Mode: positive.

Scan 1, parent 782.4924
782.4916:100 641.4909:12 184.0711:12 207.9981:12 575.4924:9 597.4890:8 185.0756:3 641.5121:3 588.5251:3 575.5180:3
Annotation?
phosphatidylserine; PS 36:5; C42H72NO10P; [M+H]+. Observed at 5.5 min.
Assigned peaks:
- m/z 575.5180 C41H67O+
- m/z 641.4909 C37H70O6P+ (loss of C5H3NO4)
- m/z 782.4916 C42H73NO10P+ precursor

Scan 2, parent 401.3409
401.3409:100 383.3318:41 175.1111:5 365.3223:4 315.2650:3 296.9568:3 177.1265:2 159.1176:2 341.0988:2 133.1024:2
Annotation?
The ion is C27H45O2+. Confidence 1.00. Observed at 3.5 min.
Assigned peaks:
- m/z 133.1024 C10H13+
- m/z 159.1176 C12H15+
- m/z 175.1111 C12H15O+
- m/z 177.1265 C12H17O+
- m/z 365.3223 C27H41+ (loss of 2 H2O)
- m/z 383.3318 C27H43O+ (loss of H2O)
- m/z 401.3409 C27H45O2+ precursor

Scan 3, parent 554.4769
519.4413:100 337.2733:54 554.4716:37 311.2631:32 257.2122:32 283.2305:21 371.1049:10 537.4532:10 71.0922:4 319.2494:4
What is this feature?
The ion is C33H64NO5+. Likely class: Glycerolipids. Confidence 1.00. Observed at 6.5 min.
Assigned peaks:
- m/z 257.2122 C15H29O3+
- m/z 319.2494 C17H35O5+
- m/z 337.2733 C21H37O3+
- m/z 519.4413 C33H59O4+ (loss of H2O + NH3)
- m/z 537.4532 C33H61O5+ (loss of NH3)

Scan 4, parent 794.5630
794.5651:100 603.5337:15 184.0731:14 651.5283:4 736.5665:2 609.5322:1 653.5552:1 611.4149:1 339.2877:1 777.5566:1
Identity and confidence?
Level 4: C45H81NO8P+. Observed at 6.1 min.
Assigned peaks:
- m/z 184.0731 C5H15NO4P+
- m/z 339.2877 C21H39O3+
- m/z 603.5337 C39H71O4+ (loss of C6H10NO4P)
- m/z 653.5552 C43H73O4+ (loss of C2H8NO4P)
- m/z 736.5665 C43H79NO6P+ (loss of C2H2O2)
- m/z 794.5651 C45H81NO8P+ precursor

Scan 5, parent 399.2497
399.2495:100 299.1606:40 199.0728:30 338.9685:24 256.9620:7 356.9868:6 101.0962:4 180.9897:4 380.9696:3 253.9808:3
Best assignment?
[M+H]+ of C18H39O7P: Tri(butoxyethyl)phosphate, CCCCOCCOP(=O)(OCCOCCCC)OCCOCCCC, or an isomer much like it. Likely class: Organic phosphoric acids and derivatives. Confidence 0.93. Observed at 1.2 min.
Assigned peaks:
- m/z 101.0962 C6H13O+
- m/z 199.0728 C6H16O5P+
- m/z 299.1606 C12H28O6P+ (loss of C6H12O)
- m/z 399.2495 C18H40O7P+ precursor
Structure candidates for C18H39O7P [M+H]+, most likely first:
- Tri(butoxyethyl)phosphate, CCCCOCCOP(=O)(OCCOCCCC)OCCOCCCC, p=0.47
- none of these, p=0.53

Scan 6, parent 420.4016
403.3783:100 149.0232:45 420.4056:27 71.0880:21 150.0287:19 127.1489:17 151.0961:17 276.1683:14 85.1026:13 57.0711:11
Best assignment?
Likely formula C24H50O4 ([M+NH4]+, ion C24H54NO4+). Confidence 0.96. Observed at 4.8 min.
Assigned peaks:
- m/z 57.0711 C4H9+
- m/z 85.1026 C6H13+
- m/z 127.1489 C9H19+
- m/z 151.0961 C6H15O4+
- m/z 403.3783 C24H51O4+ (loss of NH3)
- m/z 420.4056 C24H54NO4+ precursor
Structure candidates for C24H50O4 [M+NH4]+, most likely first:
- 2-[2-(2-octadecoxyethoxy)ethoxy]ethanol, CCCCCCCCCCCCCCCCCCOCCOCCOCCO, p=0.30
- CC(CCOCCOCCOCCOCCC(C)CC(C)(C)C)CC(C)(C)C, p=0.03
- none of these, p=0.67

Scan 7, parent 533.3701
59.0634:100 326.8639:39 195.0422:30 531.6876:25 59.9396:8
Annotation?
Unassigned. Observed at 3.3 min.

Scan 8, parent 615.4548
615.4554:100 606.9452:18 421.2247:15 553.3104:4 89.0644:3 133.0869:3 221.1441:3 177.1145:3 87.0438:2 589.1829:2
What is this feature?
Unassigned. Observed at 3.6 min.

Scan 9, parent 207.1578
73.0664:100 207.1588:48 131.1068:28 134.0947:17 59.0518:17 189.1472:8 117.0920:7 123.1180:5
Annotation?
Likely formula C10H22O4 ([M+H]+, ion C10H23O4+). Likely class: Organooxygen compounds. Confidence 0.96. Observed at 0.5 min.
Assigned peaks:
- m/z 73.0664 C4H9O+ (loss of C6H14O3)
- m/z 117.0920 C6H13O2+ (loss of C4H10O2)
- m/z 123.1180 C9H15+ (loss of CH8O4)
- m/z 131.1068 C7H15O2+ (loss of C3H8O2)
- m/z 207.1588 C10H23O4+ precursor
Structure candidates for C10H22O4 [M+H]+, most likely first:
- COCC(C)OCC(C)OCC(C)O, p=0.44
- 2-[2-(2-methoxypropoxy)propoxy]propan-1-ol, COC(C)COC(C)COC(C)CO, p=0.04
- none of these, p=0.52

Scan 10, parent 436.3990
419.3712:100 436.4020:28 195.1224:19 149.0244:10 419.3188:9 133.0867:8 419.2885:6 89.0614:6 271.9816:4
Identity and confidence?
Likely formula C24H50O5 ([M+NH4]+, ion C24H54NO5+). Likely class: Organooxygen compounds. Confidence 0.97. Observed at 3.7 min.
Assigned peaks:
- m/z 195.1224 C8H19O5+
- m/z 419.3712 C24H51O5+ (loss of NH3)
- m/z 436.4020 C24H54NO5+ precursor
Structure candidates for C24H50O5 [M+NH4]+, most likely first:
- 2-[2-[2-(2-hexadecoxyethoxy)ethoxy]ethoxy]ethanol, CCCCCCCCCCCCCCCCOCCOCCOCCOCCO, p=0.46
- none of these, p=0.54

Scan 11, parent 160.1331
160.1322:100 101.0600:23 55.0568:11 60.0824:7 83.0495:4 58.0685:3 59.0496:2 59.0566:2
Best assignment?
The ion is C8H18NO2+. Confidence 1.00. Observed at 0.4 min.
Assigned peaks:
- m/z 59.0496 C3H7O+ (loss of C5H11NO)
- m/z 60.0824 C3H10N+ (loss of C5H8O2)
- m/z 83.0495 C5H7O+ (loss of C3H11NO)
- m/z 101.0600 C5H9O2+ (loss of C3H9N)
- m/z 160.1322 C8H18NO2+ precursor

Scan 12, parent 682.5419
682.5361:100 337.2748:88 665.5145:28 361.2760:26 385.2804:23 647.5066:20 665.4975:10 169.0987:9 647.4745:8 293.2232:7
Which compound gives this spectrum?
The ion is C43H72NO5+. Likely class: Glycerolipids. Confidence 1.00. Observed at 7.2 min.
Assigned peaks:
- m/z 337.2748 C21H37O3+
- m/z 361.2760 C23H37O3+
- m/z 647.5066 C43H67O4+ (loss of H2O + NH3)
- m/z 665.5145 C43H69O5+ (loss of NH3)
- m/z 682.5361 C43H72NO5+ precursor

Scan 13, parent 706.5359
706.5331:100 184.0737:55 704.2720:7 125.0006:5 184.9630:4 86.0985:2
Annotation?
Lipid: PC 30:0 (C38H76NO8P, [M+H]+). Observed at 5.9 min.
Assigned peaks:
- m/z 125.0006 C2H6O4P+
- m/z 184.0737 C5H15NO4P+
- m/z 706.5331 C38H77NO8P+ precursor

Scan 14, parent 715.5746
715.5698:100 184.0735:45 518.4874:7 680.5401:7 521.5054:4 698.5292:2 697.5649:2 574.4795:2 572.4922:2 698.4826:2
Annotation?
SM 35:2;O2, C40H79N2O6P, [M+H]+; sphingomyelin by its class-specific fragments. Observed at 5.7 min.
Assigned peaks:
- m/z 184.0735 C5H15NO4P+
- m/z 680.5401 C40H75NO5P+ (loss of H2O + NH3)
- m/z 697.5649 C40H78N2O5P+ (loss of H2O)
- m/z 715.5698 C40H80N2O6P+ precursor

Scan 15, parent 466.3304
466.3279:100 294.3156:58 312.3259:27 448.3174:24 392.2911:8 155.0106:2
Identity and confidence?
The ion is C23H49NO6P+. Likely class: Glycerophospholipids. Confidence 1.00. Observed at 2.9 min.
Assigned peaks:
- m/z 155.0106 C3H8O5P+
- m/z 294.3156 C20H40N+ (loss of C3H9O6P)
- m/z 312.3259 C20H42NO+ (loss of C3H7O5P)
- m/z 392.2911 C20H43NO4P+ (loss of C3H6O2)
- m/z 448.3174 C23H47NO5P+ (loss of H2O)
- m/z 466.3279 C23H49NO6P+ precursor

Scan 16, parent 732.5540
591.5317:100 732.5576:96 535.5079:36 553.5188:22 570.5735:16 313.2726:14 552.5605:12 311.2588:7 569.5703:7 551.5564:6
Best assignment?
The ion is C40H79NO8P+. Likely class: Glycerophospholipids. Confidence 0.94. Observed at 7.1 min.
Assigned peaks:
- m/z 311.2588 C19H35O3+
- m/z 313.2726 C19H37O3+
- m/z 535.5079 C35H67O3+ (loss of C5H12NO5P)
- m/z 553.5188 C35H69O4+ (loss of C5H10NO4P)
- m/z 732.5576 C40H79NO8P+ precursor

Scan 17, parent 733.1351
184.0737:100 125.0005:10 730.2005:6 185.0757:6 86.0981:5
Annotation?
Unassigned. Observed at 6.0 min.

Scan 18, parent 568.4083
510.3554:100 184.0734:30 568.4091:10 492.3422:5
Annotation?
Unknown. Observed at 1.9 min.

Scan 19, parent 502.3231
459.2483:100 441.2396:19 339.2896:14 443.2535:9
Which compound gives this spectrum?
Not annotated. Observed at 1.9 min.

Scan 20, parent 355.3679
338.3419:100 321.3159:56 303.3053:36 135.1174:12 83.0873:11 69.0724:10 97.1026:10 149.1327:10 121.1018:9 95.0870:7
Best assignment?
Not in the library, but it fragments like FA 22:1 amide offset by +17.0265 = +H3N. 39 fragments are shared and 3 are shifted. Ion formula C22H47N2O+. Reads as ammonia added, most simply the ammonium adduct of the same compound. The formula is firmer than the structure. Observed at 4.5 min.
Assigned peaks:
- m/z 95.0870 C7H11+
- m/z 97.1026 C7H13+
- m/z 121.1018 C9H13+
- m/z 135.1174 C10H15+
- m/z 149.1327 C11H17+
- m/z 338.3419 C22H44NO+ (loss of NH3)

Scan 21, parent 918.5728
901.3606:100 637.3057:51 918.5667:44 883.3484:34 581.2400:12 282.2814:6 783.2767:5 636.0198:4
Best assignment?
Unassigned. Observed at 2.8 min.

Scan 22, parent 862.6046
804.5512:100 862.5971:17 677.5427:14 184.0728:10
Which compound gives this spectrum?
Unassigned. Observed at 5.6 min.

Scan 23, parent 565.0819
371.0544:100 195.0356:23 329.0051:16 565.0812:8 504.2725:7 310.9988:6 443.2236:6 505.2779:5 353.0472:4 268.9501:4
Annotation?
No confident match or formula. Observed at 2.9 min.

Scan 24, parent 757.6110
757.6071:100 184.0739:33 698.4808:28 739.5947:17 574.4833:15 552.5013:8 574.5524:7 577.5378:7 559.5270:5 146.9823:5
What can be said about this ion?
[M+H]+ of SM 38:2;O2, C43H85N2O6P. Confidence 0.92. Observed at 6.5 min.
Assigned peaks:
- m/z 184.0739 C5H15NO4P+

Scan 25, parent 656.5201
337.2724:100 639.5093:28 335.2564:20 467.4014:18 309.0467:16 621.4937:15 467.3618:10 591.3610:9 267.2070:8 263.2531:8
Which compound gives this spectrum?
Likely formula C41H66O5 ([M+NH4]+, ion C41H70NO5+). Likely class: Glycerolipids. Confidence 1.00. Observed at 6.9 min.
Assigned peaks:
- m/z 335.2564 C21H35O3+
- m/z 337.2724 C21H37O3+
- m/z 621.4937 C41H65O4+ (loss of H2O + NH3)

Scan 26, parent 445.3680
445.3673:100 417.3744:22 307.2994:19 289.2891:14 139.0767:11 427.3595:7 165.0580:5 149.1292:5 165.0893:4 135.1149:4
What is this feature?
The ion is C29H49O3+. Confidence 0.98. Observed at 6.0 min.
Assigned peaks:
- m/z 139.0767 C8H11O2+
- m/z 289.2891 C21H37+ (loss of C8H12O3)
- m/z 307.2994 C21H39O+ (loss of C8H10O2)
- m/z 417.3744 C28H49O2+ (loss of CO)
- m/z 427.3595 C29H47O2+ (loss of H2O)
- m/z 445.3673 C29H49O3+ precursor
Structure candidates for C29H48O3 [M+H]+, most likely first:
- CC(=CCC1=C(C)C(=O)C2(C)OC2(C)C1=O)CCCC(C)CCCC(C)CCCC(C)C, p=0.07
- Cc1c(C)c2c(c(C=O)c1O)CCC(C)(CCCC(C)CCCC(C)CCCC(C)C)O2, p=0.04
- none of these, p=0.89

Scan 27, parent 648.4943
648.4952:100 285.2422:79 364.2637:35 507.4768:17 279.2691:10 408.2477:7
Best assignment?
Likely formula C35H70NO7P ([M+H]+, ion C35H71NO7P+). Likely class: Glycerophospholipids. Confidence 0.97. Observed at 6.5 min.
Assigned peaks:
- m/z 279.2691 C19H35O+
- m/z 285.2422 C17H33O3+
- m/z 364.2637 C18H39NO4P+
- m/z 507.4768 C33H63O3+ (loss of C2H8NO4P)
- m/z 648.4952 C35H71NO7P+ precursor

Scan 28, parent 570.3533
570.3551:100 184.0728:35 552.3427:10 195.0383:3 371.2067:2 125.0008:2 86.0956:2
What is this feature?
[M+H]+ of LPC 22:5, C30H52NO7P (rule-based lipid annotation). Double-bond position and branching are not determined. Observed at 1.4 min.
Assigned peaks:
- m/z 86.0956 C5H12N+
- m/z 125.0008 C2H6O4P+
- m/z 184.0728 C5H15NO4P+
- m/z 552.3427 C30H51NO6P+ (loss of H2O)
- m/z 570.3551 C30H53NO7P+ precursor

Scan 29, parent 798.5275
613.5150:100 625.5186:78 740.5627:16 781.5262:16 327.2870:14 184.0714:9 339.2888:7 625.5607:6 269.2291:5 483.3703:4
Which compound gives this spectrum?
[M+H]+ of PS 37:4, C43H76NO10P (rule-based lipid annotation). Observed at 5.8 min.
Assigned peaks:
- m/z 269.2291 C20H29+
- m/z 339.2888 C21H39O3+
- m/z 483.3703 C28H51O6+
- m/z 625.5607 C42H73O3+ (loss of CH4NO7P)

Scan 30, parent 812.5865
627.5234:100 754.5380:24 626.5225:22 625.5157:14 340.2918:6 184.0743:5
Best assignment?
Unassigned. Observed at 5.6 min.

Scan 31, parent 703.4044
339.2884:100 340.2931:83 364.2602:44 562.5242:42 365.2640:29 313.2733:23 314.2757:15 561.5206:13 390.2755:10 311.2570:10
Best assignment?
Formula C46H52F2N2O2 ([M+H]+), rings plus double bonds: 21. No structure assigned. Observed at 7.2 min.
Assigned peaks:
- m/z 311.2570 C20H33F2+
- m/z 313.2733 C20H35F2+
- m/z 339.2884 C22H37F2+

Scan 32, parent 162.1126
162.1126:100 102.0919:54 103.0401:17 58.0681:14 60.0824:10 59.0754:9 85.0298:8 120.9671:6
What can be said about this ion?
The ion is C7H16NO3+. Confidence 1.00. Observed at 0.4 min.
Assigned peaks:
- m/z 85.0298 C4H5O2+ (loss of C3H11NO)
- m/z 102.0919 C5H12NO+ (loss of C2H4O2)
- m/z 103.0401 C4H7O3+ (loss of C3H9N)
- m/z 162.1126 C7H16NO3+ precursor

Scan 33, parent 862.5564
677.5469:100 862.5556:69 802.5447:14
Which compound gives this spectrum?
PS 42:7, C48H80NO10P, [M+H]+; phosphatidylserine by its class-specific fragments. Only the total of carbons and double bonds is known. Observed at 5.8 min.

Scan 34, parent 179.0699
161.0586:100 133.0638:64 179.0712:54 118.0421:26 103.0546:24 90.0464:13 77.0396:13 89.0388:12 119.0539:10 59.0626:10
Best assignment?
C10H10O3, seen as [M+H]+. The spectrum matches 4-Methoxycinnamic acid, c1cc(C=CC(=O)O)ccc1OC (MSI level 2). Isomers are not excluded. Belongs to Phenylpropanoids and polyketides > Cinnamic acids and derivatives. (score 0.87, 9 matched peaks). Observed at 2.2 min.
Assigned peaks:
- m/z 77.0396 C6H5+ phenyl
- m/z 89.0388 C7H5+ (loss of C3H6O3)
- m/z 103.0546 C8H7+ (loss of C2H4O3)
- m/z 133.0638 C9H9O+ (loss of CH2O2)
- m/z 161.0586 C10H9O2+ (loss of H2O)
- m/z 179.0712 C10H11O3+ precursor

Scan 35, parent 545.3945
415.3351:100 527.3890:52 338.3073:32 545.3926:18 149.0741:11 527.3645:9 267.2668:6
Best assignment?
Likely formula C29H56N2O5S ([M+H]+, ion C29H57N2O5S+). Likely class: Fatty Acyls. Confidence 0.94. Observed at 4.1 min.
Assigned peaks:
- m/z 149.0741 C5H13N2OS+
- m/z 267.2668 C18H35O+
- m/z 338.3073 C21H40NO2+
- m/z 527.3890 C29H55N2O4S+ (loss of H2O)
Structure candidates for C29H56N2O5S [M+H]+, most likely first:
- CCCCCCCCCCCCCCCCCC(=O)SCCNC(=O)CCNC(=O)C(O)C(C)(C)CO (in silico), p=0.17
- none of these, p=0.83

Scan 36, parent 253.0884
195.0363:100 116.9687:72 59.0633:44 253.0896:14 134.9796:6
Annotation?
No annotation. Observed at 4.4 min.

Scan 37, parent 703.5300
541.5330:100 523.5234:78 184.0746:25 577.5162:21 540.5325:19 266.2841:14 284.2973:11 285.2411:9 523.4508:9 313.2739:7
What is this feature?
No annotation. Observed at 6.5 min.

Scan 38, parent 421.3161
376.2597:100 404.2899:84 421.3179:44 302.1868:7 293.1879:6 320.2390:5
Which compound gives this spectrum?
Level 4: C23H40N4O3 | [M+H]+. Observed at 0.6 min.
Assigned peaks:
- m/z 293.1879 C16H25N2O3+ (loss of C7H16N2)
- m/z 376.2597 C21H34N3O3+ (loss of C2H7N)
- m/z 404.2899 C23H38N3O3+ (loss of NH3)
- m/z 421.3179 C23H41N4O3+ precursor

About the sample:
Source: Mus musculus
Sample metadata: method: positive ion mode; genotype: db/m control; health: control; material: Sciatic Nerve
Data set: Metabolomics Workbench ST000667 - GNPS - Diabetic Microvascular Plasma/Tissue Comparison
Tags: Metabolomics Workbench, ST000667, MS analysis
